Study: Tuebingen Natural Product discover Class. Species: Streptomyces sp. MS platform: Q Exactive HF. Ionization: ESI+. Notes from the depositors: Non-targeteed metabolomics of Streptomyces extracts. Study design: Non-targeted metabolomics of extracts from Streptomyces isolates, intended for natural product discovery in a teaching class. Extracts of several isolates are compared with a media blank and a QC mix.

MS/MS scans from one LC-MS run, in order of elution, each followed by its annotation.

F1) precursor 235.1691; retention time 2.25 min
57.0705; 434 = C4H9+ | 93.0700; 71 = C7H9+ | 95.0858; 127 = C7H11+ | 133.1019; 102 = C10H13+ | 147.1166; 118 = C11H15+ (C4H8O2 lost) | 175.1489; 60 = C13H19+ (C2H4O2 lost) | 179.1060; 353 | 217.1583; 95 = C15H21O+ (H2O lost) | 217.1951; 85 | 235.1689; 999 = C15H23O2+ (precursor)
Ion C15H23O2+, likely [M+H]+ of C15H22O2; structure open.
Structure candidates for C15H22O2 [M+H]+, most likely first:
  3,5-Ditert-butyl-4-hydroxybenzaldehyde, CC(C)(C)c1cc(C=O)cc(C(C)(C)C)c1O (0.18)
  3,5-Di-tert-butylsalicylaldehyde, CC(C)(C)c1cc(C=O)c(O)c(C(C)(C)C)c1 (0.13)
  3,5-Di-tert-butylbenzoic acid, CC(C)(C)c1cc(C(=O)O)cc(C(C)(C)C)c1 (0.04)
  not listed (0.65)

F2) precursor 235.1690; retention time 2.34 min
57.0705; 354 = C4H9+ | 81.0702; 119 = C6H9+ | 95.0855; 128 = C7H11+ | 119.0856; 77 = C9H11+ | 133.1009; 84 = C10H13+ | 135.0803; 156 = C9H11O+ | 147.1163; 75 = C11H15+ (C4H8O2 lost) | 179.1062; 313 = C11H15O2+ (C4H8 lost) | 217.1955; 91 | 235.1692; 999 = C15H23O2+ (precursor)
Ion C15H23O2+, likely [M+H]+ of C15H22O2; structure open. Class: Prenol lipids.
Structure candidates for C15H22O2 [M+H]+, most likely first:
  3,5-Ditert-butyl-4-hydroxybenzaldehyde, CC(C)(C)c1cc(C=O)cc(C(C)(C)C)c1O (0.30)
  3,5-Di-tert-butylsalicylaldehyde, CC(C)(C)c1cc(C=O)c(O)c(C(C)(C)C)c1 (0.07)
  not listed (0.63)

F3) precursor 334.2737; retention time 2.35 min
58.0658; 312 = C3H8N+ | 91.0546; 760 = C7H7+ | 110.0607; 136 = C6H8NO+ | 187.7857; 55 | 226.2168; 73 = C14H28NO+ | 242.2114; 304 = C14H28NO2+ (C7H8 lost) | 334.2735; 999 = C21H36NO2+ (precursor)
Ion C21H36NO2+, likely [M]+ of C21H36NO2; structure open. Class: Benzene and substituted derivatives.
Structure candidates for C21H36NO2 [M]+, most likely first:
  C[N+](C)(CCCCCCCCCCCC(=O)O)Cc1ccccc1 (in silico) (0.20)
  not listed (0.80)

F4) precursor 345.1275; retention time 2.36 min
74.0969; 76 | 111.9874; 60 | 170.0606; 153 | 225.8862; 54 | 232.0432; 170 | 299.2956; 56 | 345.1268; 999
Not annotated.

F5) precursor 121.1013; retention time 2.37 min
79.0547; 543 = C6H7+ (C3H6 lost) | 91.0545; 337 = C7H7+ (C2H6 lost) | 93.0702; 755 = C7H9+ (C2H4 lost) | 95.0493; 127 | 103.0546; 194 | 105.0702; 999 = C8H9+ (CH4 lost) | 115.9694; 74 | 116.9660; 129 | 119.0855; 134 | 121.1012; 888 = C9H13+ (precursor)
The ion is C9H13+. Class: Benzene and substituted derivatives.

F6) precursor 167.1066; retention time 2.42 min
79.0547; 132 = C6H7+ (C4H8O2 lost) | 81.0704; 282 = C6H9+ (C4H6O2 lost) | 93.0703; 238 = C7H9+ (C3H6O2 lost) | 95.0859; 205 = C7H11+ (C3H4O2 lost) | 107.0858; 302 = C8H11+ (C2H4O2 lost) | 121.1012; 999 = C9H13+ (CH2O2 lost) | 123.1168; 185 = C9H15+ (CO2 lost) | 139.1113; 190 = C9H15O+ (CO lost) | 149.0963; 174 = C10H13O+ (H2O lost) | 167.1056; 185 = C10H15O2+ (precursor)
Ion C10H15O2+, likely [M+H]+ of C10H14O2; structure open.

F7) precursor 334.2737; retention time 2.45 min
58.0658; 259 = C3H8N+ | 74.0969; 35 = C4H12N+ | 91.0546; 813 = C7H7+ | 134.0287; 19 | 222.0113; 22 | 222.0321; 44 | 224.2009; 35 = C14H26NO+ | 226.2165; 167 = C14H28NO+ | 242.2106; 301 | 334.2733; 999 = C21H36NO2+ (precursor)
Ion C21H36NO2+, likely [M]+ of C21H36NO2; structure open.
Structure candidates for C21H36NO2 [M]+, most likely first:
  C[N+](C)(CCCCCCCCCCCC(=O)O)Cc1ccccc1 (in silico) (0.22)
  not listed (0.78)

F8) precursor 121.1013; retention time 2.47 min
55.0549; 96 = C4H7+ (C5H6 lost) | 67.0548; 136 = C5H7+ (C4H6 lost) | 79.0547; 540 = C6H7+ (C3H6 lost) | 91.0547; 294 = C7H7+ (C2H6 lost) | 93.0702; 999 = C7H9+ (C2H4 lost) | 95.0494; 138 | 103.0545; 191 | 105.0701; 539 = C8H9+ (CH4 lost) | 116.9659; 129 | 121.1013; 582 = C9H13+ (precursor)
The ion is C9H13+.

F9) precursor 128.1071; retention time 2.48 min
55.0549; 220 = C4H7+ (C3H7NO lost) | 57.0705; 131 = C4H9+ (C3H5NO lost) | 58.0294; 231 = C2H4NO+ (C5H10 lost) | 58.0656; 72 = C3H8N+ (C4H6O lost) | 60.0450; 95 = C2H6NO+ (C5H8 lost) | 69.0704; 157 = C5H9+ (C2H5NO lost) | 72.0813; 884 = C4H10N+ (C3H4O lost) | 83.0860; 168 = C6H11+ (CH3NO lost) | 86.0968; 85 = C5H12N+ (C2H2O lost) | 128.1070; 999 = C7H14NO+ (precursor)
The ion is C7H14NO+.

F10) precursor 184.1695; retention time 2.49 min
69.0704; 989 = C5H9+ | 81.0702; 290 = C6H9+ | 83.0860; 999 = C6H11+ | 97.0650; 370 = C6H9O+ (C5H13N lost) | 100.0758; 311 = C5H10NO+ (C6H12 lost) | 111.0807; 397 = C7H11O+ (C4H11N lost) | 114.0915; 376 = C6H12NO+ (C5H10 lost) | 149.1323; 995 = C11H17+ (H2O + NH3 lost) | 167.1428; 674 = C11H19O+ (NH3 lost) | 184.1694; 712 = C11H22NO+ (precursor)
The ion is C11H22NO+.
Structure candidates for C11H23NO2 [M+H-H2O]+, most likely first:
  3-hydroxyundecanamide, CCCCCCCCC(O)CC(N)=O (0.23)
  not listed (0.77)

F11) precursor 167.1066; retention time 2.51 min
69.0704; 626 = C5H9+ (C5H6O2 lost) | 81.0703; 513 = C6H9+ (C4H6O2 lost) | 83.0860; 390 = C6H11+ (C4H4O2 lost) | 93.0702; 540 = C7H9+ (C3H6O2 lost) | 95.0859; 361 = C7H11+ (C3H4O2 lost) | 97.0650; 549 = C6H9O+ (C4H6O lost) | 107.0857; 839 = C8H11+ (C2H4O2 lost) | 121.1013; 999 = C9H13+ (CH2O2 lost) | 139.1113; 292 = C9H15O+ (CO lost) | 149.1325; 560
The ion is C10H15O2+.

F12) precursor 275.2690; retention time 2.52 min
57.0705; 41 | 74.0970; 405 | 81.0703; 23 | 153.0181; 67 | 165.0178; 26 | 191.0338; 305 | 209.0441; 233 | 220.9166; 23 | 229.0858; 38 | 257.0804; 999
No confident match or formula.
